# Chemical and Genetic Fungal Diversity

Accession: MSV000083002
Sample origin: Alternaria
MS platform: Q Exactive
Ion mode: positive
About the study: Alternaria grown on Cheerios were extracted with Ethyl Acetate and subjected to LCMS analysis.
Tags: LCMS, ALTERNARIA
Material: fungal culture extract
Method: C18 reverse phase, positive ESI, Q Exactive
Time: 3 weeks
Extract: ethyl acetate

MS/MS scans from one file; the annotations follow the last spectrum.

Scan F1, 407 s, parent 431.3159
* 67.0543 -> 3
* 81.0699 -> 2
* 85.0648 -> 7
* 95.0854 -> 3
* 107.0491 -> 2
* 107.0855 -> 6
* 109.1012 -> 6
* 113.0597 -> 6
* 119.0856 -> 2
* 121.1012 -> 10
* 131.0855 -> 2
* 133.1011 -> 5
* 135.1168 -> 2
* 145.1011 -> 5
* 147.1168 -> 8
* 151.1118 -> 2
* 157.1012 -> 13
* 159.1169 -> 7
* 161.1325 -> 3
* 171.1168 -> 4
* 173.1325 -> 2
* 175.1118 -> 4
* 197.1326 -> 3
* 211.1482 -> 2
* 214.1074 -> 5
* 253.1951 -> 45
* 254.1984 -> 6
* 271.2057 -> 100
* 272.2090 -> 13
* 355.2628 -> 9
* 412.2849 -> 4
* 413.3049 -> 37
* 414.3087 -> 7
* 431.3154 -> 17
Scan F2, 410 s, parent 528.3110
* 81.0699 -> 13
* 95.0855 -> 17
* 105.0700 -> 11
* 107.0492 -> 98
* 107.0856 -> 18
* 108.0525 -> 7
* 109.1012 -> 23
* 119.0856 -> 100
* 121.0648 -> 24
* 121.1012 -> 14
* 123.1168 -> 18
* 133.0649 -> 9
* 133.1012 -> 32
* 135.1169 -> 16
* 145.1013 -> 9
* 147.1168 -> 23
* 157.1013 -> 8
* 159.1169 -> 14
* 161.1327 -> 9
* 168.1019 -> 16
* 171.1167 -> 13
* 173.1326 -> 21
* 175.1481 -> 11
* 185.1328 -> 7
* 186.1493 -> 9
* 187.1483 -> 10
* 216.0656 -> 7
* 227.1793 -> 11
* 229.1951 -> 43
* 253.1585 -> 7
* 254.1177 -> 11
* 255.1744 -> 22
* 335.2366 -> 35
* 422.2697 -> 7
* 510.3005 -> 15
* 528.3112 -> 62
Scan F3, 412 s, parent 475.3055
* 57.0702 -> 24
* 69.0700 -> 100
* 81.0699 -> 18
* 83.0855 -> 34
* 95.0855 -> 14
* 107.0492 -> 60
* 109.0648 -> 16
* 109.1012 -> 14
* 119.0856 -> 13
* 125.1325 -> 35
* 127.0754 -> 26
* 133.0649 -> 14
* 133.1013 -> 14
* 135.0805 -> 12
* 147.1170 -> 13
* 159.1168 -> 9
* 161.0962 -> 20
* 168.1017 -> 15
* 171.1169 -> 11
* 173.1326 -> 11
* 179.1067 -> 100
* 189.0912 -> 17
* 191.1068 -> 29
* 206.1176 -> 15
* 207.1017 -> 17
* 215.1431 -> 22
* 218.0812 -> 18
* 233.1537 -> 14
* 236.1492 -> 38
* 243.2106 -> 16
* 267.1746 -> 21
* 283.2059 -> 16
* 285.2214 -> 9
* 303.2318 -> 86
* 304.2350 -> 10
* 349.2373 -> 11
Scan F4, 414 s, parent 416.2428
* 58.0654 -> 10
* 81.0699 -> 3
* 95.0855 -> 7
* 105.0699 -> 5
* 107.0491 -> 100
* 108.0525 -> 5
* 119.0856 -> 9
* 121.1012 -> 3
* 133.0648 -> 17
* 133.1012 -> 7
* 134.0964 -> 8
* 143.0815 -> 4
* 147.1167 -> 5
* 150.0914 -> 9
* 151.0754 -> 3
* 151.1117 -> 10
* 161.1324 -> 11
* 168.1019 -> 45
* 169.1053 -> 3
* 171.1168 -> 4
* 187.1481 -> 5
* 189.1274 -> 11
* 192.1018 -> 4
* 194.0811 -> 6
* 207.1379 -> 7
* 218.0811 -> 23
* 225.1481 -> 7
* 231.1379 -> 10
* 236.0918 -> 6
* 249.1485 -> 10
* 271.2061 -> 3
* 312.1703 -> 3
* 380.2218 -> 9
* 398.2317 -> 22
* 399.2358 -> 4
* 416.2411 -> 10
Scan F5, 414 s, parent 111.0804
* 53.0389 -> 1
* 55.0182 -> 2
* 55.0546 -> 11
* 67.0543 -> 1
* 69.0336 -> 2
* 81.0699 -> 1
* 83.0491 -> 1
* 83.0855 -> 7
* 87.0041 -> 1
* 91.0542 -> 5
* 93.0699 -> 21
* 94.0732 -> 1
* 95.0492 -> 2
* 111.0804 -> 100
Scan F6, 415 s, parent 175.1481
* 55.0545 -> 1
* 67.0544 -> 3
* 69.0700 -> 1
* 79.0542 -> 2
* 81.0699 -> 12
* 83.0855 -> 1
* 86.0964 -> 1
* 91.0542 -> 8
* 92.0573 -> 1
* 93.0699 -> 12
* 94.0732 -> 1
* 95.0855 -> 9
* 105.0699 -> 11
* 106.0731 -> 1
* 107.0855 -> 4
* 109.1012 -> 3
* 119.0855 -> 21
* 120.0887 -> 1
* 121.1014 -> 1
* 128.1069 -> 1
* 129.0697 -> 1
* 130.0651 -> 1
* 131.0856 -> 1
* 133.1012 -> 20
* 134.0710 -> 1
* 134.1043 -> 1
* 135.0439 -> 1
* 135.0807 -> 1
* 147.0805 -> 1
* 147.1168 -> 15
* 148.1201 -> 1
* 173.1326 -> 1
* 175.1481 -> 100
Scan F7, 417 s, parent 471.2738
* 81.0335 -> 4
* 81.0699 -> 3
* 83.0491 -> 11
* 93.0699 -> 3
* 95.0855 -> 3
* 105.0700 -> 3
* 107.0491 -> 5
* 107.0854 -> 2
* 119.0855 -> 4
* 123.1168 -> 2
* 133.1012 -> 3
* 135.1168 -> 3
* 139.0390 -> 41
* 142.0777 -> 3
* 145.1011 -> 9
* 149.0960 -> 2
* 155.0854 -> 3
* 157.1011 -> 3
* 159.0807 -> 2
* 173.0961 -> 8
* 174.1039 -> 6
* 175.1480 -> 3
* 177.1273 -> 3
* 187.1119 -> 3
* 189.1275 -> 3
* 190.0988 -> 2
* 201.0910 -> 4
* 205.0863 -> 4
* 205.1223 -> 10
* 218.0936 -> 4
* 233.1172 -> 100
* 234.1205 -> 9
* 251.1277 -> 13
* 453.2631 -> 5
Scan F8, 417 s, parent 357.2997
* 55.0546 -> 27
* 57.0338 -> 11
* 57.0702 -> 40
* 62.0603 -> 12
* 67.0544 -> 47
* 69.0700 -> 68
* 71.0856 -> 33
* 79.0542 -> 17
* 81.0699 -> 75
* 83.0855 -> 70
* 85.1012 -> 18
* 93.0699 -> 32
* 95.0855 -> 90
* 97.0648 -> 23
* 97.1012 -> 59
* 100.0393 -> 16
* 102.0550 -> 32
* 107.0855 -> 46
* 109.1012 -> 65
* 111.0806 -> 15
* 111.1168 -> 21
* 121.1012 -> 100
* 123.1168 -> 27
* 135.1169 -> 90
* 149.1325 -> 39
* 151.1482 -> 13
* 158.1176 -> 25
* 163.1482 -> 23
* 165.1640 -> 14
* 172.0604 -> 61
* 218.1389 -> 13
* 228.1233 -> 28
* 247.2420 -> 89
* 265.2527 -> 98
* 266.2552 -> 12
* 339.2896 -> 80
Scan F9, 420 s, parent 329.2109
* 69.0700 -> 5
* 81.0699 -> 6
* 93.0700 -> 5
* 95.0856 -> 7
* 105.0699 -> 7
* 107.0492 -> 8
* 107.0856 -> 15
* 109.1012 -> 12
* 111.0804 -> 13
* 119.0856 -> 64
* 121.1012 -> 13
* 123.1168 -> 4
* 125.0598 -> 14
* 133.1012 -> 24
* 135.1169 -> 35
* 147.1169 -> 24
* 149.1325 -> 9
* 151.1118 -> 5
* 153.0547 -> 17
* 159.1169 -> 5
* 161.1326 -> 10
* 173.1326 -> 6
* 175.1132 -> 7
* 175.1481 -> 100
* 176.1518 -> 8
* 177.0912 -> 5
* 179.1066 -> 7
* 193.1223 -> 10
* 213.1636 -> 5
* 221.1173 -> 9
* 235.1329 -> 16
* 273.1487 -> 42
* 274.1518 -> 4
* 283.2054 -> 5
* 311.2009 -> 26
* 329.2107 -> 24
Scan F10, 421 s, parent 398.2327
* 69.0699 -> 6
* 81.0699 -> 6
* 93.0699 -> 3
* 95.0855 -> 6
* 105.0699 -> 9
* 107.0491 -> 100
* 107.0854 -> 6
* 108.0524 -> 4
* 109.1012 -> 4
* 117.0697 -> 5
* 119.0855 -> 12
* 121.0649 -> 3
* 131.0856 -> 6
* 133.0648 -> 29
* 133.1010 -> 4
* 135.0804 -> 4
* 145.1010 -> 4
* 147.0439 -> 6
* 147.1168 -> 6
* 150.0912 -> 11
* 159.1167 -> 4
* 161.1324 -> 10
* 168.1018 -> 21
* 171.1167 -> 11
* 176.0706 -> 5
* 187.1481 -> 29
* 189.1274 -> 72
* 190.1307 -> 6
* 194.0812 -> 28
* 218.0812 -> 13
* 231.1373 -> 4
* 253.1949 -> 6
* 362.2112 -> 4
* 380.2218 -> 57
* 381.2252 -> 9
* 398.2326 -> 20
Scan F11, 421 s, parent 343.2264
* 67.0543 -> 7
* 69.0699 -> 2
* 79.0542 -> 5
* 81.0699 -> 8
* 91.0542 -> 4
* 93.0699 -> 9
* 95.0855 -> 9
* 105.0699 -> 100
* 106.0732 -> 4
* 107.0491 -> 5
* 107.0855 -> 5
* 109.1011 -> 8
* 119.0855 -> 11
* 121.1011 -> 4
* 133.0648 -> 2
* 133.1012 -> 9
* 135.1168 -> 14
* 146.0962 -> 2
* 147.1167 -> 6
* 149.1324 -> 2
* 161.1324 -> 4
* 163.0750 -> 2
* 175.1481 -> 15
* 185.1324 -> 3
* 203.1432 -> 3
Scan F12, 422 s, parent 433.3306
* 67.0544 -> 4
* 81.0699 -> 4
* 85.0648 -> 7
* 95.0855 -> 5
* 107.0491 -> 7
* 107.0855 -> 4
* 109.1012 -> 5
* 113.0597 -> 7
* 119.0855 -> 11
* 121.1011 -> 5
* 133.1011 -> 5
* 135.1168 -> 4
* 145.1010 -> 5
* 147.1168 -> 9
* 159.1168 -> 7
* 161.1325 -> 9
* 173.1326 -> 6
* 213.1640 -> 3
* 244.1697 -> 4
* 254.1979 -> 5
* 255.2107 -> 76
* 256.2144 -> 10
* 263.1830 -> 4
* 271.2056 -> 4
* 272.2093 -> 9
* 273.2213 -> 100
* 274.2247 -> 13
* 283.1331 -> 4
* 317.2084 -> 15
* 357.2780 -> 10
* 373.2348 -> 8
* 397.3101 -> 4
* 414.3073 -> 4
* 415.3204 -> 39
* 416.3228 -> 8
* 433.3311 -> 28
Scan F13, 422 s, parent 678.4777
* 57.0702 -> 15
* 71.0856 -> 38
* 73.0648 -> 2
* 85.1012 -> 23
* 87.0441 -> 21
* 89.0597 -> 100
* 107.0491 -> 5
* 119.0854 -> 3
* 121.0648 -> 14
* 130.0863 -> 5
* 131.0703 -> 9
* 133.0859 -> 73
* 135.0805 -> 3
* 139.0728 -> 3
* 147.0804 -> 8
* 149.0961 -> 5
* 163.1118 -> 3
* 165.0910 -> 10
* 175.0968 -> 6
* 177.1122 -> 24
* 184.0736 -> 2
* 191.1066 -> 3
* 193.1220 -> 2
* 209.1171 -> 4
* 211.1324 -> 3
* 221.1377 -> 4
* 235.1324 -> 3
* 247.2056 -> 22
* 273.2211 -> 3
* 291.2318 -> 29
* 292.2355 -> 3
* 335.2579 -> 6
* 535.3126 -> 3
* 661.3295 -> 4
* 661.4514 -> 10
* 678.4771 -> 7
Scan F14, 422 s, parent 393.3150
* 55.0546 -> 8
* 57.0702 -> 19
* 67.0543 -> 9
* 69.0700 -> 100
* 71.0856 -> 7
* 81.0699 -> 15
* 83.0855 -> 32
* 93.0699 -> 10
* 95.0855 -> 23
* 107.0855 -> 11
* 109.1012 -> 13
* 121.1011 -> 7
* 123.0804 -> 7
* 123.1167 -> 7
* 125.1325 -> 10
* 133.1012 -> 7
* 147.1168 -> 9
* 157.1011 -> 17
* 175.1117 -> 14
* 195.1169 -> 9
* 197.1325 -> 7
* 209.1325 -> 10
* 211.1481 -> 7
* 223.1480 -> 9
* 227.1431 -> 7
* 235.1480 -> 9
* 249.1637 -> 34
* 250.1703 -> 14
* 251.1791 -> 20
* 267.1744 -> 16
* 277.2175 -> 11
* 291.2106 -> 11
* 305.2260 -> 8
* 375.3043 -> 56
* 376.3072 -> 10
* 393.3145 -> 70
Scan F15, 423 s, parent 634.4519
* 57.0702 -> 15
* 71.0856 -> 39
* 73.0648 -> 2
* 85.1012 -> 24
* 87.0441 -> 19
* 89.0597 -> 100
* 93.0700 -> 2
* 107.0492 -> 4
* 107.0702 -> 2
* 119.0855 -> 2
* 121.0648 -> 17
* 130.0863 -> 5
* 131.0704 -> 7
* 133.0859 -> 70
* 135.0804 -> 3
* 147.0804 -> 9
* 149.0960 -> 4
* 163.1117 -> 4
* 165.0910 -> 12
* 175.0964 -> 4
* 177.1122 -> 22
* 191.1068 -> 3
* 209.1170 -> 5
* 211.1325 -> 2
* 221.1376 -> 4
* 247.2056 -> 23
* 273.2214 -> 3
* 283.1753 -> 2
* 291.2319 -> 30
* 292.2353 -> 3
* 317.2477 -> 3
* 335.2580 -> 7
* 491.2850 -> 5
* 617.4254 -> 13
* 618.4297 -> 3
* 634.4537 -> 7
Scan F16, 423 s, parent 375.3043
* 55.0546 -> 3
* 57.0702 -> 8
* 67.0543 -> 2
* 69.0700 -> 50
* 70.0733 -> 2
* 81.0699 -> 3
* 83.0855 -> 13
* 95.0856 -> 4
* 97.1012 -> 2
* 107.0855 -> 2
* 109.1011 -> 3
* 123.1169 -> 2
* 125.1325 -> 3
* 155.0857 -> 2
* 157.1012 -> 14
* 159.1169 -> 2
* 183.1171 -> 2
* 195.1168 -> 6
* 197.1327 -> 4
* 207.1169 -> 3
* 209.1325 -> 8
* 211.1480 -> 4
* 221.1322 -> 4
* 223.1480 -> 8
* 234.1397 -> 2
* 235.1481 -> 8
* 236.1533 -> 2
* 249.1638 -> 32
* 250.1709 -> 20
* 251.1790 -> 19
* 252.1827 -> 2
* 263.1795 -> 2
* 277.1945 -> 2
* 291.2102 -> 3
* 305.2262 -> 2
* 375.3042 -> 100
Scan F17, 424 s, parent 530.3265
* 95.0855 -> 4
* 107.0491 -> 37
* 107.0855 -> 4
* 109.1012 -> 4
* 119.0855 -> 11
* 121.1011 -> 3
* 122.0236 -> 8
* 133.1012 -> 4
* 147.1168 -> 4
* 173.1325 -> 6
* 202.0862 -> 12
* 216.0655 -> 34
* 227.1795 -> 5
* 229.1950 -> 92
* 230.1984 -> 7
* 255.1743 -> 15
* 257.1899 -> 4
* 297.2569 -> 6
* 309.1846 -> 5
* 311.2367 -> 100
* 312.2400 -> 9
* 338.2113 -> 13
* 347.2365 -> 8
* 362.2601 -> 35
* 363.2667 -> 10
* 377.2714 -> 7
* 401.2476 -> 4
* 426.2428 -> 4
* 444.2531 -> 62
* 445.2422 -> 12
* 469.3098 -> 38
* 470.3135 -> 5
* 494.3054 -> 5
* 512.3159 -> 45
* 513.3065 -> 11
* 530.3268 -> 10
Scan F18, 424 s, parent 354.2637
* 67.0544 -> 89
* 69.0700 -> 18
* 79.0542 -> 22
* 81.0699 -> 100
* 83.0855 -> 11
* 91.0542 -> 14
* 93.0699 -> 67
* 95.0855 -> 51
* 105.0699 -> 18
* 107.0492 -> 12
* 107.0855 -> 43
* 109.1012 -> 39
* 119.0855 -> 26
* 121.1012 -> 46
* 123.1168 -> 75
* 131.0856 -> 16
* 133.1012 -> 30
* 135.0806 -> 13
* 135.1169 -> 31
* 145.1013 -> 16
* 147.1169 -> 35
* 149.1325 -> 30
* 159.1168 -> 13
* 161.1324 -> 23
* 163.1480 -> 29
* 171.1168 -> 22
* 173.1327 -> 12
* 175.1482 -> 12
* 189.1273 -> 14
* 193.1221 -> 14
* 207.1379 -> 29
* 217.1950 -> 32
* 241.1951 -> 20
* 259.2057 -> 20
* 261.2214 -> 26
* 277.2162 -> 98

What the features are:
F1 (431.3159): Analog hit: diosgenin | CC1CCC2(OC1)OC1CC3C4CC=C5CC(O)CCC5(C)C4CCC3(C)C1C2C | [M+H]+ | delta +15.9949 | +O. That gives C27H42O4 ([M+H]+). The scaffold is a hypothesis.
Assigned peaks: m/z 431.3154 C27H43O4+ precursor; m/z 271.2057 C19H27O+; m/z 253.1951 C19H25+; m/z 211.1482 C16H19+; m/z 197.1326 C15H17+; m/z 175.1118 C12H15O+; m/z 173.1325 C13H17+; m/z 171.1168 C13H15+; m/z 161.1325 C12H17+; m/z 159.1169 C12H15+; m/z 157.1012 C12H13+; m/z 151.1118 C10H15O+; m/z 145.1011 C11H13+; m/z 131.0855 C10H11+; m/z 119.0856 C9H11+; m/z 109.1012 C8H13+; m/z 107.0855 C8H11+; m/z 107.0491 C7H7O+; m/z 95.0854 C7H11+; m/z 81.0699 C6H9+
F2 (528.3110): The ion is C34H42NO4+.
Assigned peaks: m/z 528.3112 C34H42NO4+ precursor; m/z 510.3005 C34H40NO3+; m/z 422.2697 C27H36NO3+; m/z 335.2366 C24H31O+; m/z 255.1744 C18H23O+; m/z 254.1177 C16H16NO2+; m/z 253.1585 C18H21O+; m/z 229.1951 C17H25+; m/z 227.1793 C17H23+; m/z 216.0656 C12H10NO3+; m/z 187.1483 C14H19+; m/z 186.1493 C10H20NO2+; m/z 185.1328 C14H17+; m/z 175.1481 C13H19+; m/z 173.1326 C13H17+; m/z 171.1167 C13H15+; m/z 168.1019 C9H14NO2+; m/z 161.1327 C12H17+; m/z 159.1169 C12H15+; m/z 157.1013 C12H13+; m/z 145.1013 C11H13+; m/z 133.0649 C9H9O+; m/z 123.1168 C9H15+; m/z 121.0648 C8H9O+; m/z 119.0856 C9H11+; m/z 109.1012 C8H13+; m/z 107.0856 C8H11+; m/z 107.0492 C7H7O+; m/z 105.0700 C8H9+; m/z 95.0855 C7H11+; m/z 81.0699 C6H9+
F3 (475.3055): The ion is C28H43O6+.
Assigned peaks: m/z 349.2373 C21H33O4+; m/z 303.2318 C20H31O2+; m/z 285.2214 C20H29O+; m/z 283.2059 C20H27O+; m/z 267.1746 C19H23O+; m/z 243.2106 C18H27+; m/z 233.1537 C15H21O2+; m/z 215.1431 C15H19O+; m/z 207.1017 C12H15O3+; m/z 191.1068 C12H15O2+; m/z 189.0912 C12H13O2+; m/z 179.1067 C11H15O2+; m/z 173.1326 C13H17+; m/z 171.1169 C13H15+; m/z 161.0962 C11H13O+; m/z 159.1168 C12H15+; m/z 135.0805 C9H11O+; m/z 133.0649 C9H9O+; m/z 127.0754 C7H11O2+; m/z 125.1325 C9H17+; m/z 119.0856 C9H11+; m/z 109.1012 C8H13+; m/z 109.0648 C7H9O+; m/z 107.0492 C7H7O+; m/z 95.0855 C7H11+; m/z 83.0855 C6H11+; m/z 81.0699 C6H9+; m/z 69.0700 C5H9+; m/z 57.0702 C4H9+
F4 (416.2428): The ion is C24H34NO5+.
Assigned peaks: m/z 416.2411 C24H34NO5+ precursor; m/z 398.2317 C24H32NO4+; m/z 380.2218 C24H30NO3+; m/z 249.1485 C15H21O3+; m/z 236.0918 C12H14NO4+; m/z 231.1379 C15H19O2+; m/z 225.1481 C13H21O3+; m/z 218.0811 C12H12NO3+; m/z 207.1379 C13H19O2+; m/z 194.0811 C10H12NO3+; m/z 189.1274 C13H17O+; m/z 187.1481 C14H19+; m/z 171.1168 C13H15+; m/z 168.1019 C9H14NO2+; m/z 161.1324 C12H17+; m/z 151.1117 C10H15O+; m/z 150.0914 C9H12NO+; m/z 134.0964 C9H12N+; m/z 133.0648 C9H9O+; m/z 119.0856 C9H11+; m/z 107.0491 C7H7O+; m/z 105.0699 C8H9+; m/z 95.0855 C7H11+; m/z 58.0654 C3H8N+
F5 (111.0804): The ion is C7H11O+.
Assigned peaks: m/z 111.0804 C7H11O+ precursor; m/z 95.0492 C6H7O+; m/z 93.0699 C7H9+; m/z 83.0855 C6H11+; m/z 83.0491 C5H7O+; m/z 81.0699 C6H9+; m/z 69.0336 C4H5O+; m/z 67.0543 C5H7+; m/z 55.0546 C4H7+; m/z 55.0182 C3H3O+; m/z 53.0389 C4H5+
F6 (175.1481): The ion is C13H19+.
Assigned peaks: m/z 175.1481 C13H19+ precursor; m/z 131.0856 C10H11+; m/z 119.0855 C9H11+; m/z 109.1012 C8H13+; m/z 107.0855 C8H11+; m/z 105.0699 C8H9+; m/z 95.0855 C7H11+; m/z 93.0699 C7H9+; m/z 91.0542 C7H7+; m/z 83.0855 C6H11+; m/z 81.0699 C6H9+; m/z 79.0542 C6H7+; m/z 69.0700 C5H9+; m/z 67.0544 C5H7+; m/z 55.0545 C4H7+
F7 (471.2738): The ion is C28H39O6+.
Assigned peaks: m/z 453.2631 C28H37O5+; m/z 251.1277 C14H19O4+; m/z 233.1172 C14H17O3+; m/z 205.1223 C13H17O2+; m/z 173.0961 C12H13O+; m/z 145.1011 C11H13+; m/z 139.0390 C7H7O3+; m/z 119.0855 C9H11+; m/z 107.0491 C7H7O+; m/z 83.0491 C5H7O+
F8 (357.2997): The ion is C21H41O4+.
Assigned peaks: m/z 339.2896 C21H39O3+; m/z 265.2527 C18H33O+; m/z 247.2420 C18H31+; m/z 165.1640 C12H21+; m/z 163.1482 C12H19+; m/z 151.1482 C11H19+; m/z 149.1325 C11H17+; m/z 123.1168 C9H15+; m/z 111.1168 C8H15+; m/z 111.0806 C7H11O+; m/z 109.1012 C8H13+; m/z 107.0855 C8H11+; m/z 97.1012 C7H13+; m/z 97.0648 C6H9O+; m/z 95.0855 C7H11+; m/z 93.0699 C7H9+; m/z 85.1012 C6H13+; m/z 83.0855 C6H11+; m/z 81.0699 C6H9+; m/z 79.0542 C6H7+; m/z 71.0856 C5H11+; m/z 69.0700 C5H9+; m/z 67.0544 C5H7+; m/z 57.0702 C4H9+; m/z 57.0338 C3H5O+; m/z 55.0546 C4H7+
F9 (329.2109): The ion is C21H29O3+.
Assigned peaks: m/z 329.2107 C21H29O3+ precursor; m/z 311.2009 C21H27O2+; m/z 283.2054 C20H27O+; m/z 273.1487 C17H21O3+; m/z 235.1329 C14H19O3+; m/z 221.1173 C13H17O3+; m/z 213.1636 C16H21+; m/z 193.1223 C12H17O2+; m/z 179.1066 C11H15O2+; m/z 177.0912 C11H13O2+; m/z 175.1481 C13H19+; m/z 173.1326 C13H17+; m/z 161.1326 C12H17+; m/z 159.1169 C12H15+; m/z 153.0547 C8H9O3+; m/z 151.1118 C10H15O+; m/z 149.1325 C11H17+; m/z 125.0598 C7H9O2+; m/z 123.1168 C9H15+; m/z 119.0856 C9H11+; m/z 111.0804 C7H11O+; m/z 109.1012 C8H13+; m/z 107.0856 C8H11+; m/z 107.0492 C7H7O+; m/z 105.0699 C8H9+; m/z 95.0856 C7H11+; m/z 93.0700 C7H9+; m/z 81.0699 C6H9+; m/z 69.0700 C5H9+
F10 (398.2327): The ion is C24H32NO4+.
Assigned peaks: m/z 398.2326 C24H32NO4+ precursor; m/z 380.2218 C24H30NO3+; m/z 253.1949 C19H25+; m/z 218.0812 C12H12NO3+; m/z 194.0812 C10H12NO3+; m/z 189.1274 C13H17O+; m/z 187.1481 C14H19+; m/z 176.0706 C10H10NO2+; m/z 171.1167 C13H15+; m/z 168.1018 C9H14NO2+; m/z 161.1324 C12H17+; m/z 150.0912 C9H12NO+; m/z 147.0439 C9H7O2+; m/z 145.1010 C11H13+; m/z 133.0648 C9H9O+; m/z 131.0856 C10H11+; m/z 119.0855 C9H11+; m/z 117.0697 C9H9+; m/z 107.0854 C8H11+; m/z 107.0491 C7H7O+; m/z 105.0699 C8H9+; m/z 95.0855 C7H11+; m/z 81.0699 C6H9+; m/z 69.0699 C5H9+
F11 (343.2264): The ion is C22H31O3+.
Assigned peaks: m/z 175.1481 C13H19+; m/z 119.0855 C9H11+; m/z 109.1011 C8H13+; m/z 107.0855 C8H11+; m/z 107.0491 C7H7O+; m/z 105.0699 C8H9+; m/z 95.0855 C7H11+; m/z 93.0699 C7H9+; m/z 91.0542 C7H7+; m/z 81.0699 C6H9+; m/z 79.0542 C6H7+; m/z 67.0543 C5H7+
F12 (433.3306): Ion C27H45O4+, likely [M+H]+ of C27H44O4; structure open.
Assigned peaks: m/z 433.3311 C27H45O4+ precursor; m/z 415.3204 C27H43O3+; m/z 357.2780 C24H37O2+; m/z 273.2213 C19H29O+; m/z 271.2056 C19H27O+; m/z 255.2107 C19H27+; m/z 173.1326 C13H17+; m/z 161.1325 C12H17+; m/z 159.1168 C12H15+; m/z 145.1010 C11H13+; m/z 119.0855 C9H11+; m/z 113.0597 C6H9O2+; m/z 109.1012 C8H13+; m/z 107.0855 C8H11+; m/z 107.0491 C7H7O+; m/z 95.0855 C7H11+; m/z 85.0648 C5H9O+; m/z 81.0699 C6H9+; m/z 67.0544 C5H7+
F13 (678.4777): The ion is C35H68NO11+.
Assigned peaks: m/z 678.4771 C35H68NO11+ precursor; m/z 661.4514 C35H65O11+; m/z 335.2579 C21H35O3+; m/z 291.2318 C19H31O2+; m/z 247.2056 C17H27O+; m/z 221.1377 C10H21O5+; m/z 209.1171 C12H17O3+; m/z 177.1122 C8H17O4+; m/z 175.0968 C8H15O4+; m/z 165.0910 C10H13O2+; m/z 149.0961 C10H13O+; m/z 147.0804 C10H11O+; m/z 131.0703 C6H11O3+; m/z 121.0648 C8H9O+; m/z 107.0491 C7H7O+; m/z 89.0597 C4H9O2+; m/z 87.0441 C4H7O2+; m/z 85.1012 C6H13+; m/z 71.0856 C5H11+; m/z 57.0702 C4H9+
F14 (393.3150): The ion is C28H41O+.
Assigned peaks: m/z 393.3145 C28H41O+ precursor; m/z 375.3043 C28H39+; m/z 305.2260 C23H29+; m/z 291.2106 C22H27+; m/z 267.1744 C19H23O+; m/z 251.1791 C19H23+; m/z 249.1637 C19H21+; m/z 235.1480 C18H19+; m/z 227.1431 C16H19O+; m/z 223.1480 C17H19+; m/z 211.1481 C16H19+; m/z 209.1325 C16H17+; m/z 197.1325 C15H17+; m/z 195.1169 C15H15+; m/z 175.1117 C12H15O+; m/z 157.1011 C12H13+; m/z 125.1325 C9H17+; m/z 123.1167 C9H15+; m/z 123.0804 C8H11O+; m/z 109.1012 C8H13+; m/z 107.0855 C8H11+; m/z 95.0855 C7H11+; m/z 93.0699 C7H9+; m/z 83.0855 C6H11+; m/z 81.0699 C6H9+; m/z 71.0856 C5H11+; m/z 69.0700 C5H9+; m/z 67.0543 C5H7+; m/z 57.0702 C4H9+; m/z 55.0546 C4H7+
F15 (634.4519): The ion is C33H64NO10+.
Assigned peaks: m/z 634.4537 C33H64NO10+ precursor; m/z 617.4254 C33H61O10+; m/z 491.2850 C24H43O10+; m/z 335.2580 C21H35O3+; m/z 291.2319 C19H31O2+; m/z 247.2056 C17H27O+; m/z 209.1170 C12H17O3+; m/z 177.1122 C8H17O4+; m/z 165.0910 C10H13O2+; m/z 149.0960 C10H13O+; m/z 147.0804 C10H11O+; m/z 131.0704 C6H11O3+; m/z 121.0648 C8H9O+; m/z 107.0492 C7H7O+; m/z 89.0597 C4H9O2+; m/z 87.0441 C4H7O2+; m/z 85.1012 C6H13+; m/z 71.0856 C5H11+; m/z 57.0702 C4H9+
F16 (375.3043): The ion is C28H39+.
Assigned peaks: m/z 375.3042 C28H39+ precursor; m/z 305.2262 C23H29+; m/z 291.2102 C22H27+; m/z 251.1790 C19H23+; m/z 250.1709 C19H22+•; m/z 249.1638 C19H21+; m/z 235.1481 C18H19+; m/z 223.1480 C17H19+; m/z 221.1322 C17H17+; m/z 211.1480 C16H19+; m/z 209.1325 C16H17+; m/z 207.1169 C16H15+; m/z 197.1327 C15H17+; m/z 195.1168 C15H15+; m/z 157.1012 C12H13+; m/z 155.0857 C12H11+; m/z 125.1325 C9H17+; m/z 109.1011 C8H13+; m/z 107.0855 C8H11+; m/z 95.0856 C7H11+; m/z 83.0855 C6H11+; m/z 81.0699 C6H9+; m/z 69.0700 C5H9+; m/z 57.0702 C4H9+; m/z 55.0546 C4H7+
F17 (530.3265): The ion is C34H44NO4+.
Assigned peaks: m/z 530.3268 C34H44NO4+ precursor; m/z 512.3159 C34H42NO3+; m/z 494.3054 C34H40NO2+; m/z 469.3098 C33H41O2+; m/z 444.2531 C29H34NO3+; m/z 426.2428 C29H32NO2+; m/z 401.2476 C28H33O2+; m/z 362.2601 C26H34O+•; m/z 347.2365 C25H31O+; m/z 338.2113 C22H28NO2+; m/z 311.2367 C22H31O+; m/z 309.1846 C21H25O2+; m/z 297.2569 C22H33+; m/z 255.1743 C18H23O+; m/z 229.1950 C17H25+; m/z 227.1795 C17H23+; m/z 216.0655 C12H10NO3+; m/z 202.0862 C12H12NO2+; m/z 173.1325 C13H17+; m/z 122.0236 C6H4NO2+; m/z 119.0855 C9H11+; m/z 107.0855 C8H11+; m/z 107.0491 C7H7O+; m/z 95.0855 C7H11+
F18 (354.2637): The ion is C20H36NO4+.
Assigned peaks: m/z 277.2162 C18H29O2+; m/z 261.2214 C18H29O+; m/z 259.2057 C18H27O+; m/z 241.1951 C18H25+; m/z 217.1950 C16H25+; m/z 207.1379 C13H19O2+; m/z 193.1221 C12H17O2+; m/z 189.1273 C13H17O+; m/z 175.1482 C13H19+; m/z 173.1327 C13H17+; m/z 171.1168 C13H15+; m/z 163.1480 C12H19+; m/z 161.1324 C12H17+; m/z 159.1168 C12H15+; m/z 149.1325 C11H17+; m/z 145.1013 C11H13+; m/z 135.0806 C9H11O+; m/z 131.0856 C10H11+; m/z 123.1168 C9H15+; m/z 119.0855 C9H11+; m/z 109.1012 C8H13+; m/z 107.0855 C8H11+; m/z 107.0492 C7H7O+; m/z 105.0699 C8H9+; m/z 95.0855 C7H11+; m/z 93.0699 C7H9+; m/z 91.0542 C7H7+; m/z 83.0855 C6H11+; m/z 81.0699 C6H9+; m/z 79.0542 C6H7+; m/z 69.0700 C5H9+; m/z 67.0544 C5H7+
